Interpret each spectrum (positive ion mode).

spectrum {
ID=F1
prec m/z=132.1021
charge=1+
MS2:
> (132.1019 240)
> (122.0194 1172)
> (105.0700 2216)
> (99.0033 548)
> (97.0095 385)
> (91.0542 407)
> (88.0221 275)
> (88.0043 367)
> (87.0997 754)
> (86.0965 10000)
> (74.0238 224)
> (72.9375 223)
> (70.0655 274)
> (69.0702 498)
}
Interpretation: Likely formula C6H13NO2 ([M+H]+, ion C6H14NO2+). Likely class: Carboxylic acids and derivatives. Eluted at 2.7 min.
Candidates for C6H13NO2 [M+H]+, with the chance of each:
  15% Leucine, CC(C)CC(N)C(=O)O
  4% Isoleucine, CCC(C)C(N)C(=O)O
  4% Norleucine, CCCCC(N)C(=O)O
  77% something else
Peak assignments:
  69.0702 C5H9+ (CH5NO2 lost)
  86.0965 C5H12N+ (CH2O2 lost)
  132.1019 C6H14NO2+ precursor

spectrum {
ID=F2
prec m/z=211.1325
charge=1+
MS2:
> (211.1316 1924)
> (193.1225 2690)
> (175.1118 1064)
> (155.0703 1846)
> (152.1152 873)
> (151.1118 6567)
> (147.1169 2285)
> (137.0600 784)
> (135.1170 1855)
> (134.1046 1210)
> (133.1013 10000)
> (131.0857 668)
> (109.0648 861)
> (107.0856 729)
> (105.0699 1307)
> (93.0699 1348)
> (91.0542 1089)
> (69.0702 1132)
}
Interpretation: [M+H]+, C12H18O3, CCC=CCC1C(=O)CCC1CC(=O)O, Jasmonic acid [level 2]. Belongs to Lipids and lipid-like molecules > Fatty Acyls. Eluted at 2.3 min.
Peak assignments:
  69.0702 C5H9+ (piece *CC=CCC)
  91.0542 C7H7+
  93.0699 C7H9+
  105.0699 C8H9+
  107.0856 C8H11+
  109.0648 C7H9O+
  131.0857 C10H11+ (C2H8O3 lost)
  133.1013 C10H13+ (C2H6O3 lost)
  137.0600 C8H9O2+ (C4H10O lost)
  147.1169 C11H15+ (CH2O2 + H2O lost)
  151.1118 C10H15O+ (piece *C1CCC(=O)C1CC=CCC)
  155.0703 C8H11O3+ (piece *CC1C(=O)CCC1CC(=O)O)
  175.1118 C12H15O+ (2 H2O lost)
  193.1225 C12H17O2+ (H2O lost)
  211.1316 C12H19O3+ precursor

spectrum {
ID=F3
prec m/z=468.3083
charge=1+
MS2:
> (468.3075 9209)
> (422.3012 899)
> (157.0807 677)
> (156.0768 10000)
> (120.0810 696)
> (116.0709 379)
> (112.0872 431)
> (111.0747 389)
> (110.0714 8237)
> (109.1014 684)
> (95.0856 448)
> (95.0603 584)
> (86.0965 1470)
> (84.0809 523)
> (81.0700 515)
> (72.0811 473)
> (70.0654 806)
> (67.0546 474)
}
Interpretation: Likely formula C24H41N3O6 ([M+H]+, ion C24H42N3O6+). Likely class: Carboxylic acids and derivatives. Eluted at 3.2 min.
Peak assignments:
  67.0546 C5H7+
  70.0654 C4H8N+
  72.0811 C4H10N+
  81.0700 C6H9+
  84.0809 C5H10N+
  86.0965 C5H12N+
  95.0603 C5H7N2+
  95.0856 C7H11+
  109.1014 C8H13+
  110.0714 C5H8N3+
  112.0872 C5H10N3+
  120.0810 C8H10N+
  156.0768 C6H10N3O2+
  422.3012 C23H40N3O4+ (CH2O2 lost)
  468.3075 C24H42N3O6+ precursor

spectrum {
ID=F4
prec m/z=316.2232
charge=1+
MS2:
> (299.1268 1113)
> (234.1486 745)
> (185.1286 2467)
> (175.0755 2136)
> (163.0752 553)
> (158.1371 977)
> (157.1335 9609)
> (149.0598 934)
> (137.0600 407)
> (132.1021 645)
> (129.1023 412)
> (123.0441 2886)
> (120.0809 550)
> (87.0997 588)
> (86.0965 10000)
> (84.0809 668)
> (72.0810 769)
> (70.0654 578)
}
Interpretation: Likely formula C15H29N3O4 ([M+H]+, ion C15H30N3O4+). Eluted at 2.2 min.
Candidates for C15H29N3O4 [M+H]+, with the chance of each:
  8% Ala-Ile-Ile, CCC(C)C(NC(=O)C(NC(=O)C(C)N)C(C)CC)C(=O)O
  6% Ala-Ile-Leu, CCC(C)C(NC(=O)C(C)N)C(=O)NC(CC(C)C)C(=O)O
  5% Ala-Leu-Ile, CCC(C)C(NC(=O)C(CC(C)C)NC(=O)C(C)N)C(=O)O
  3% Ala-Leu-Leu, CC(C)CC(NC(=O)C(CC(C)C)NC(=O)C(C)N)C(=O)O
  78% something else
Peak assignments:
  70.0654 C4H8N+
  72.0810 C4H10N+
  84.0809 C5H10N+
  86.0965 C5H12N+
  120.0809 C8H10N+
  123.0441 C7H7O2+
  129.1023 C6H13N2O+
  132.1021 C6H14NO2+
  137.0600 C8H9O2+
  149.0598 C9H9O2+
  157.1335 C8H17N2O+
  163.0752 C10H11O2+
  185.1286 C9H17N2O2+
  234.1486 C14H20NO2+ (CH10N2O2 lost)

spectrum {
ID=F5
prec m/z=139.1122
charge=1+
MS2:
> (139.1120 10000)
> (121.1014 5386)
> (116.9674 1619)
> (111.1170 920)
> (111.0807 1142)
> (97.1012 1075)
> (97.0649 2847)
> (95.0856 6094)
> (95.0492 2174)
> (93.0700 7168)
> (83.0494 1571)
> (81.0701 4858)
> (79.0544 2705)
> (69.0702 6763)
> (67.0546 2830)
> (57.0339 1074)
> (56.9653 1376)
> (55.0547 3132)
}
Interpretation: Ion formula C9H15O+; adduct and structure open. Eluted at 2.9 min.
Peak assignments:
  55.0547 C4H7+ (C5H8O lost)
  57.0339 C3H5O+ (C6H10 lost)
  67.0546 C5H7+ (C4H8O lost)
  69.0702 C5H9+ (C4H6O lost)
  79.0544 C6H7+ (C3H8O lost)
  81.0701 C6H9+ (C3H6O lost)
  83.0494 C5H7O+ (C4H8 lost)
  93.0700 C7H9+ (C2H6O lost)
  95.0492 C6H7O+ (C3H8 lost)
  95.0856 C7H11+ (C2H4O lost)
  97.0649 C6H9O+ (C3H6 lost)
  97.1012 C7H13+ (C2H2O lost)
  111.0807 C7H11O+ (C2H4 lost)
  111.1170 C8H15+ (CO lost)
  139.1120 C9H15O+ precursor

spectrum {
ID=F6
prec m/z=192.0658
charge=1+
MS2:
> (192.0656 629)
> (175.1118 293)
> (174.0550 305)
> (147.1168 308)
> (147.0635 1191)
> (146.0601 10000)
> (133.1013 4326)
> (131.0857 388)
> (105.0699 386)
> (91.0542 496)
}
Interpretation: Likely formula C10H9NO3 ([M+H]+, ion C10H10NO3+). Eluted at 2.1 min.
Candidates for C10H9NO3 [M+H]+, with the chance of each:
  43% 5-hydroxyindole-3-acetic acid, O=C(O)Cc1c[nH]c2ccc(O)cc12
  12% (2-oxo-2,3-dihydro-1H-indol-3-yl)acetic acid, O=C(O)CC1C(O)=Nc2ccccc21
  45% something else
Peak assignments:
  91.0542 C7H7+
  146.0601 C9H8NO+ (CH2O2 lost)
  192.0656 C10H10NO3+ precursor

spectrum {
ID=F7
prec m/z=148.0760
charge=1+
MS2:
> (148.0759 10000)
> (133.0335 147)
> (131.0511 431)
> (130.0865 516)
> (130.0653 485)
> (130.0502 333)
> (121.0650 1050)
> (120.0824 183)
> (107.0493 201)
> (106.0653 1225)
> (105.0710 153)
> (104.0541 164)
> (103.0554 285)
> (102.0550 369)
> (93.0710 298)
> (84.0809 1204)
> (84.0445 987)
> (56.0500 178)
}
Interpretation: Ion formula C9H10NO+; adduct and structure open. Eluted at 2.8 min.
Peak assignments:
  56.0500 C3H6N+ (C6H4O lost)
  84.0445 C4H6NO+ (C5H4 lost)
  93.0710 C7H9+ (C2HNO lost)
  103.0554 C8H7+ (CH3NO lost)
  105.0710 C8H9+ (HNCO lost)
  106.0653 C7H8N+ (C2H2O lost)
  107.0493 C7H7O+ (C2H3N lost)
  121.0650 C8H9O+ (HCN lost)
  130.0653 C9H8N+ (H2O lost)
  148.0759 C9H10NO+ precursor

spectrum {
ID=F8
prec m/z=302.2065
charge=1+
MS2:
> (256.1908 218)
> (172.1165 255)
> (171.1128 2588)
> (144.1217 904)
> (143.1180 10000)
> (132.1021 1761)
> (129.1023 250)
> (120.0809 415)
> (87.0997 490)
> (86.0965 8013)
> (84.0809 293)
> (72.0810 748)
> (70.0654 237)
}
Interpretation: Likely formula C14H27N3O4 ([M+H]+, ion C14H28N3O4+). Eluted at 2.3 min.
Candidates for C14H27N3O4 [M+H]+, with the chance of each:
  17% Gly-Ile-Ile, CCC(C)C(NC(=O)C(NC(=O)CN)C(C)CC)C(=O)O
  5% Gly-Leu-Ile, CCC(C)C(NC(=O)C(CC(C)C)NC(=O)CN)C(=O)O
  4% Gly-Ile-Leu, CCC(C)C(NC(=O)CN)C(=O)NC(CC(C)C)C(=O)O
  74% something else
Peak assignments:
  72.0810 C4H10N+
  86.0965 C5H12N+
  120.0809 C8H10N+
  132.1021 C6H14NO2+
  143.1180 C7H15N2O+
  171.1128 C8H15N2O2+

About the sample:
Source: Mus musculus
MS platform: Q-Exactive
Preparation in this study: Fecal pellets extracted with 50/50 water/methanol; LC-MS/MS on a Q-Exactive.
Extract: 50/50 water/methanol
Setting: On counter
Time: collection 1
Material: feces
Medium: high-fat diet
Genotype: LDLR knockout
Latitude and longitude as deposited: 32.84 N, 117.26 W
Treatment: room air control
Cage: 4
Dose: 8 weeks
Title: Mouse Fecal Metabolites
